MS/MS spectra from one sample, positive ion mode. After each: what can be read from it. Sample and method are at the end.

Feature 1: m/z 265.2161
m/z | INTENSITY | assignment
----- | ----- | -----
57.0707 | 345 | C4H9+
67.0549 | 799 | C5H7+
69.0706 | 665 | C5H9+
81.0705 | 923 | C6H9+
91.0547 | 339 | C7H7+
93.0703 | 663 | C7H9+
95.0860 | 461 | C7H11+
107.0861 | 303 | C8H11+
122.0715 | 496 | 
265.2173 | 1000 | C17H29O2+ precursor
ID: The ion is C17H29O2+. Class: Fatty Acyls. Energy setting: 27.5.

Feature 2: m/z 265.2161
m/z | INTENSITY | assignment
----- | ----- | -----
67.0549 | 715 | C5H7+
79.0548 | 158 | C6H7+
81.0706 | 1000 | C6H9+
93.0704 | 176 | C7H9+
95.0860 | 581 | C7H11+
109.1016 | 330 | C8H13+
122.0714 | 337 | 
123.1170 | 245 | C9H15+
135.1173 | 154 | C10H15+
265.2169 | 155 | C17H29O2+ precursor
ID: The ion is C17H29O2+. Class: Fatty Acyls. Energy setting: 27.5.

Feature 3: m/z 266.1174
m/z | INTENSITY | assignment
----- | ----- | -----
84.0448 | 195 | C4H6NO+
107.0494 | 155 | C7H7O+
121.0652 | 47 | C8H9O+
130.0649 | 82 | C9H8N+
157.0525 | 133 | C10H7NO+•
158.0603 | 90 | C10H8NO+
159.0678 | 933 | C10H9NO+•
160.0758 | 108 | C10H10NO+
172.0756 | 1000 | C11H10NO+
266.1172 | 946 | C17H16NO2+ precursor
ID: C17H16NO2+; most likely C17H15NO2 as [M+H]+. No structure assigned. Energy setting: 27.5.

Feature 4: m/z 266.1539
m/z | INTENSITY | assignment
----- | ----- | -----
130.0652 | 25 | 
159.0683 | 29 | 
159.1042 | 1000 | C11H13N+•
172.0756 | 26 | 
266.1538 | 969 | C18H20NO+ precursor
ID: The ion is C18H20NO+. Energy setting: 27.5.

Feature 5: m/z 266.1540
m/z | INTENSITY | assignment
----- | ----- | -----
159.1042 | 905 | C11H13N+•
266.1537 | 1000 | C18H20NO+ precursor
ID: The ion is C18H20NO+. Energy setting: 27.5.

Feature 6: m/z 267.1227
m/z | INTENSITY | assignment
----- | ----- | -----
69.0342 | 814 | C4H5O+
81.0705 | 337 | C6H9+
83.0497 | 225 | C5H7O+
85.0291 | 181 | C4H5O2+
91.0547 | 234 | C7H7+
93.0704 | 693 | C7H9+
111.0443 | 206 | C6H7O2+
121.0650 | 866 | C8H9O+
137.0597 | 1000 | C8H9O2+
249.1480 | 198 | 
ID: The ion is C14H19O5+. Energy setting: 27.5.

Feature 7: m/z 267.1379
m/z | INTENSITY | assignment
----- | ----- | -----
91.0547 | 225 | C7H7+
103.0545 | 76 | C8H7+
105.0702 | 1000 | C8H9+
131.0491 | 121 | C9H7O+
145.0648 | 71 | C10H9O+
149.0598 | 88 | C9H9O2+
215.0861 | 66 | C17H11+
216.0923 | 83 | 
221.0963 | 58 | C16H13O+
231.1167 | 120 | C18H15+
ID: The ion is C18H19O2+. Energy setting: 27.5.

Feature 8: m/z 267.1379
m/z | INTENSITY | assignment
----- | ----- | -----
91.0547 | 225 | C7H7+
103.0545 | 76 | C8H7+
105.0702 | 1000 | C8H9+
131.0491 | 121 | C9H7O+
145.0648 | 71 | C10H9O+
149.0598 | 88 | C9H9O2+
215.0861 | 66 | C17H11+
216.0923 | 83 | 
221.0963 | 58 | C16H13O+
231.1167 | 120 | C18H15+
ID: The ion is C18H19O2+. Energy setting: 27.5.

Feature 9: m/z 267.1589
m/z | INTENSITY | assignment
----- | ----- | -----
55.0187 | 60 | C3H3O+
79.0549 | 81 | C6H7+
81.0705 | 332 | C6H9+
107.0858 | 112 | C8H11+
109.0651 | 125 | C7H9O+
111.0443 | 97 | C6H7O2+
137.0597 | 1000 | C8H9O2+
185.1334 | 47 | C14H17+
249.1481 | 198 | 
267.1587 | 207 | C15H23O4+ precursor
ID: The ion is C15H23O4+. Energy setting: 27.5.

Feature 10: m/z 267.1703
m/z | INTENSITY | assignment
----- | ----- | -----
69.0705 | 131 | 
70.0657 | 25 | C4H8N+
86.0969 | 1000 | C5H12N+
91.0548 | 44 | C7H7+
119.0495 | 25 | C8H7O+
136.0619 | 92 | 
137.0597 | 450 | C8H9O2+
154.0860 | 241 | C8H12NO2+
207.2646 | 29 | 
267.1698 | 125 | C14H23N2O3+ precursor
ID: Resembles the [M+H]+ spectrum of Ile-Tyr (CCC(C)C(N)C(=O)NC(Cc1ccc(O)cc1)C(=O)O, m/z 295.1652); the precursor differs by -CO. Formula C14H22N2O3, [M+H]+. Treat the relationship as a lead only. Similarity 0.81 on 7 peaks. Energy setting: 27.5.

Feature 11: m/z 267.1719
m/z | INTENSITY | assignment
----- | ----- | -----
57.0706 | 30 | 
98.9846 | 1000 | H4O4P+
136.0620 | 36 | 
140.0107 | 118 | 
155.0469 | 69 | C4H12O4P+
ID: C12H28O4P+; most likely C12H27O4P as [M+H]+. No structure assigned. Class: Organic phosphoric acids and derivatives. Energy setting: 27.5.
Possible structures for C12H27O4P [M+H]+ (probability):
- Tributyl phosphate, CCCCOP(=O)(OCCCC)OCCCC, p=30%
- Triisobutyl phosphate, CC(C)COP(=O)(OCC(C)C)OCC(C)C, p=5%
- none of these, p=65%

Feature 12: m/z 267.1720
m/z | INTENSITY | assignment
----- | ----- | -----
98.9846 | 1000 | H4O4P+
136.0619 | 65 | 
140.0105 | 123 | 
155.0465 | 57 | C4H12O4P+
ID: C12H28O4P+; most likely C12H27O4P as [M+H]+. No structure assigned. Class: Organic phosphoric acids and derivatives. Energy setting: 27.5.
Possible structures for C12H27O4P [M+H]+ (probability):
- Tributyl phosphate, CCCCOP(=O)(OCCCC)OCCCC, p=30%
- Triisobutyl phosphate, CC(C)COP(=O)(OCC(C)C)OCC(C)C, p=5%
- none of these, p=65%

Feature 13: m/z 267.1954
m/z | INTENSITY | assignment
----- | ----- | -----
55.0550 | 692 | C4H7+
67.0548 | 269 | C5H7+
83.0861 | 1000 | C6H11+
91.0547 | 400 | C7H7+
93.0704 | 319 | C7H9+
95.0859 | 271 | C7H11+
111.0809 | 287 | C7H11O+
119.0854 | 408 | C9H11+
121.1013 | 254 | C9H13+
136.0618 | 285 | 
ID: The ion is C16H27O3+. Energy setting: 27.5.

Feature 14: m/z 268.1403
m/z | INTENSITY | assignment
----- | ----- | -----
81.0453 | 283 | C4H5N2+
84.0449 | 142 | C4H6NO+
122.0715 | 1000 | C6H8N3+
123.0750 | 286 | 
129.0660 | 156 | C5H9N2O2+
130.0499 | 104 | C5H8NO3+
139.0979 | 164 | C6H11N4+
146.0432 | 89 | 
197.0920 | 88 | C9H13N2O3+
268.1402 | 268 | C11H18N5O3+ precursor
ID: C11H18N5O3+; most likely C11H17N5O3 as [M+H]+. No structure assigned. Class: Carboxylic acids and derivatives. Energy setting: 27.5.
Possible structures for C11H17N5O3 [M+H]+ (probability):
- Cc1ncc(CNC(=O)CCC(N)C(=O)O)c(N)n1 (in silico), p=24%
- none of these, p=76%

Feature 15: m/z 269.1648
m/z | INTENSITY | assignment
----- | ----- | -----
65.0393 | 21 | 
72.0451 | 198 | C3H6NO+
91.0547 | 1000 | C7H7+
101.0713 | 30 | 
136.1121 | 86 | C9H14N+
181.1011 | 38 | 
269.1645 | 48 | C17H21N2O+ precursor
ID: C17H21N2O+; most likely C17H20N2O as [M+H]+. No structure assigned. Class: Benzene and substituted derivatives. Energy setting: 27.5.
Possible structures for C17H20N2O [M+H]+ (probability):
- 1,1-dibenzyl-3,3-dimethylurea, CN(C)C(=O)N(Cc1ccccc1)Cc1ccccc1, p=48%
- none of these, p=52%

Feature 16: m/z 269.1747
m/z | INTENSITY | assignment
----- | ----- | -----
67.0549 | 757 | C5H7+
69.0706 | 333 | C5H9+
79.0548 | 317 | C6H7+
81.0705 | 1000 | C6H9+
91.0547 | 309 | C7H7+
93.0703 | 574 | C7H9+
95.0860 | 370 | C7H11+
107.0857 | 323 | C8H11+
136.0619 | 302 | 
269.1744 | 413 | C15H25O4+ precursor
ID: The ion is C15H25O4+. Energy setting: 27.5.

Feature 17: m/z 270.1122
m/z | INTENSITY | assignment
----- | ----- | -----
91.0546 | 132 | C7H7+
103.0545 | 103 | C8H7+
107.0495 | 662 | C7H7O+
121.0650 | 93 | C8H9O+
130.0652 | 371 | C9H8N+
178.0779 | 61 | 
179.0850 | 129 | 
206.0964 | 106 | C15H12N+
224.1068 | 1000 | C15H14NO+
270.1119 | 134 | C16H16NO3+ precursor
ID: C16H16NO3+; most likely C16H15NO3 as [M+H]+. No structure assigned. Energy setting: 27.5.
Possible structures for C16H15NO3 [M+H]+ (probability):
- O=C(O)C(Cc1ccccc1)N=Cc1ccccc1O, p=19%
- O=C(O)C(Cc1ccccc1)N=Cc1ccc(O)cc1, p=8%
- 2-(benzylideneamino)-3-(4-hydroxyphenyl)propanoic acid, O=C(O)C(Cc1ccc(O)cc1)N=Cc1ccccc1, p=4%
- none of these, p=69%

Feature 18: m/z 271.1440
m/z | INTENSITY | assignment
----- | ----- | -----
70.0657 | 50 | C4H8N+
72.0815 | 31 | C4H10N+
81.0705 | 24 | C6H9+
107.0494 | 77 | C7H7O+
137.0598 | 28 | C8H9O2+
153.0172 | 28 | 
229.0975 | 31 | C13H13N2O2+
243.1133 | 26 | C14H15N2O2+
261.7884 | 24 | 
271.1438 | 1000 | C16H19N2O2+ precursor
ID: Best ion formula, uncertain: C16H19N2O2+. Energy setting: 27.5.

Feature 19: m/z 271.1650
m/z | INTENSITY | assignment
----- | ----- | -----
69.0706 | 34 | 
70.0658 | 817 | C4H8N+
86.0970 | 372 | C5H12N+
109.0286 | 38 | 
112.0760 | 139 | C6H10NO+
116.0708 | 1000 | C5H10NO2+
127.0390 | 21 | 
128.1071 | 203 | C7H14NO+
140.0706 | 72 | C7H10NO2+
156.1016 | 25 | 
ID: C13H23N2O4+; most likely C13H22N2O4 as [M+H]+. No structure assigned. Class: Carboxylic acids and derivatives. Energy setting: 27.5.
Possible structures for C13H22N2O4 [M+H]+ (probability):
- CC(=O)NC(CC(C)C)C(=O)N1CCCC1C(=O)O, p=10%
- CCC(C)C(NC(C)=O)C(=O)N1CCCC1C(=O)O (in silico), p=7%
- none of these, p=83%

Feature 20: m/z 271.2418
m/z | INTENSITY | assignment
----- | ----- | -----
69.0705 | 329 | C5H9+
81.0704 | 454 | C6H9+
95.0860 | 439 | C7H11+
105.0699 | 350 | C8H9+
107.0859 | 308 | C8H11+
119.0857 | 534 | C9H11+
121.1015 | 300 | C9H13+
147.1167 | 356 | C11H15+
187.1483 | 281 | C14H19+
271.2413 | 1000 | C20H31+ precursor
ID: The ion is C20H31+. Energy setting: 27.5.

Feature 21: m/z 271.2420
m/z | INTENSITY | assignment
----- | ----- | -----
69.0706 | 445 | C5H9+
81.0705 | 460 | C6H9+
93.0703 | 361 | C7H9+
95.0861 | 454 | C7H11+
105.0702 | 411 | C8H9+
107.0858 | 342 | C8H11+
109.1015 | 408 | C8H13+
149.1324 | 335 | C11H17+
159.1165 | 438 | C12H15+
271.2420 | 1000 | C20H31+ precursor
ID: The ion is C20H31+. Energy setting: 27.5.

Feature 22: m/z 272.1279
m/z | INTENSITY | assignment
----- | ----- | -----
93.0704 | 84 | C7H9+
104.0498 | 74 | C7H6N+
107.0495 | 314 | C7H7O+
117.0575 | 132 | C8H7N+•
119.0732 | 250 | C8H9N+•
121.0650 | 546 | C8H9O+
132.0808 | 630 | C9H10N+
178.0863 | 99 | C10H12NO2+
226.1225 | 1000 | C15H16NO+
272.1277 | 372 | C16H18NO3+ precursor
ID: C16H18NO3+; most likely C16H17NO3 as [M+H]+. No structure assigned. Class: Carboxylic acids and derivatives. Energy setting: 27.5.

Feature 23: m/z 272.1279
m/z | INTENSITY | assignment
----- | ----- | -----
93.0703 | 81 | C7H9+
107.0494 | 337 | C7H7O+
117.0575 | 110 | C8H7N+•
119.0732 | 198 | C8H9N+•
120.0814 | 142 | C8H10N+
121.0650 | 580 | C8H9O+
132.0809 | 636 | C9H10N+
178.0864 | 128 | C10H12NO2+
226.1225 | 1000 | C15H16NO+
272.1277 | 363 | C16H18NO3+ precursor
ID: C16H18NO3+; most likely C16H17NO3 as [M+H]+. No structure assigned. Class: Carboxylic acids and derivatives. Energy setting: 27.5.

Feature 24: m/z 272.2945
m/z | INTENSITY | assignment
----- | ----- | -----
57.0708 | 272 | C4H9+
57.0730 | 44 | 
58.0658 | 66 | C3H8N+
62.0608 | 304 | C2H8NO+
71.0863 | 245 | C5H11+
85.1016 | 89 | C6H13+
176.1120 | 47 | 
232.1926 | 53 | 
261.8984 | 52 | 
272.2946 | 1000 | C17H38NO+ precursor
ID: C17H38NO+; most likely C17H37NO as [M+H]+. No structure assigned. Energy setting: 27.5.
Possible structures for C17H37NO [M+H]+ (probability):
- CCCCCCCCCCCCCC(C)NCCO (in silico), p=12%
- 2-pentadecoxyethanamine, CCCCCCCCCCCCCCCOCCN, p=10%
- none of these, p=78%

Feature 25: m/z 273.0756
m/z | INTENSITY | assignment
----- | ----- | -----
152.0621 | 82 | 
153.0698 | 230 | C12H9+
171.0809 | 46 | C12H11O+
181.0648 | 485 | C13H9O+
199.0750 | 101 | C13H11O2+
209.0595 | 245 | C14H9O2+
227.0700 | 153 | C14H11O3+
237.0544 | 231 | C15H9O3+
255.0650 | 1000 | C15H11O4+
273.0754 | 131 | C15H13O5+ precursor
ID: C15H13O5+; most likely C15H12O5 as [M+H]+. No structure assigned. Class: Benzene and substituted derivatives. Energy setting: 27.5.
Possible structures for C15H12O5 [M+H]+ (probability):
- Thunberginol c, O=C1OC(c2ccc(O)cc2)Cc2cc(O)cc(O)c21, p=15%
- none of these, p=85%

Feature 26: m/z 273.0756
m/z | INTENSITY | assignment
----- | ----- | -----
152.0620 | 54 | 
153.0698 | 191 | C12H9+
171.0803 | 47 | C12H11O+
181.0647 | 435 | C13H9O+
199.0756 | 82 | C13H11O2+
209.0596 | 267 | C14H9O2+
227.0702 | 142 | C14H11O3+
237.0544 | 278 | C15H9O3+
255.0650 | 1000 | C15H11O4+
273.0750 | 125 | C15H13O5+ precursor
ID: C15H13O5+; most likely C15H12O5 as [M+H]+. No structure assigned. Class: Benzene and substituted derivatives. Energy setting: 27.5.
Possible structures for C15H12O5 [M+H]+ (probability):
- Thunberginol c, O=C1OC(c2ccc(O)cc2)Cc2cc(O)cc(O)c21, p=15%
- none of these, p=85%

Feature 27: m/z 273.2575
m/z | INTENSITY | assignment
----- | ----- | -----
69.0705 | 222 | C5H9+
81.0704 | 1000 | C6H9+
95.0861 | 353 | C7H11+
105.0703 | 297 | C8H9+
107.0860 | 217 | C8H11+
109.1013 | 281 | C8H13+
119.0861 | 192 | C9H11+
133.1015 | 199 | C10H13+
147.1168 | 271 | C11H15+
273.2576 | 520 | C20H33+ precursor
ID: The ion is C20H33+. Energy setting: 27.5.

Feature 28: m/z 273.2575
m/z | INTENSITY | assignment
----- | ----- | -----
69.0705 | 499 | C5H9+
81.0705 | 1000 | C6H9+
93.0704 | 403 | C7H9+
95.0859 | 854 | C7H11+
107.0860 | 488 | C8H11+
109.1016 | 615 | C8H13+
121.1012 | 444 | C9H13+
123.1173 | 450 | C9H15+
149.1322 | 621 | C11H17+
273.2570 | 743 | C20H33+ precursor
ID: The ion is C20H33+. Energy setting: 27.5.

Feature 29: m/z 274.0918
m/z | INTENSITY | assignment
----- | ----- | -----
56.9656 | 331 | 
70.0658 | 889 | C4H8N+
72.0814 | 715 | C4H10N+
84.0812 | 286 | C5H10N+
86.0970 | 297 | C5H12N+
110.0603 | 368 | C6H8NO+
128.0708 | 498 | C6H10NO2+
129.1022 | 362 | 
182.0815 | 429 | C9H12NO3+
274.0920 | 1000 | C11H16NO7+ precursor
ID: Best ion formula, uncertain: C11H16NO7+. Energy setting: 27.5.

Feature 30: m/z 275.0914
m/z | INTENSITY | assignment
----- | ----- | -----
91.0548 | 70 | C7H7+
95.0497 | 52 | C6H7O+
107.0495 | 1000 | C7H7O+
121.0648 | 86 | C8H9O+
135.0441 | 540 | C8H7O2+
137.0597 | 83 | C8H9O2+
151.0389 | 139 | C8H7O3+
163.0389 | 952 | C9H7O3+
181.0490 | 110 | C9H9O4+
257.0805 | 576 | C15H13O4+
ID: C15H15O5+; most likely C15H14O5 as [M+H]+. No structure assigned. Class: Stilbenes. Energy setting: 27.5.
Possible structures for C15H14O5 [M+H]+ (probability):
- 2,5-dihydroxy-4-[1-(4-hydroxyphenyl)ethyl]benzoic acid, CC(c1ccc(O)cc1)c1cc(O)c(C(=O)O)cc1O, p=8%
- 2,4-dihydroxy-6-[2-(4-hydroxyphenyl)ethyl]benzoic acid, O=C(O)c1c(O)cc(O)cc1CCc1ccc(O)cc1 (in silico), p=7%
- none of these, p=85%

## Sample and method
Organism listed for the study: Marchantia polymorpha
MS platform: Q Exactive
Title: Reference metabolome of Marchantia polymorpha, several tissues, redundant spectra removed
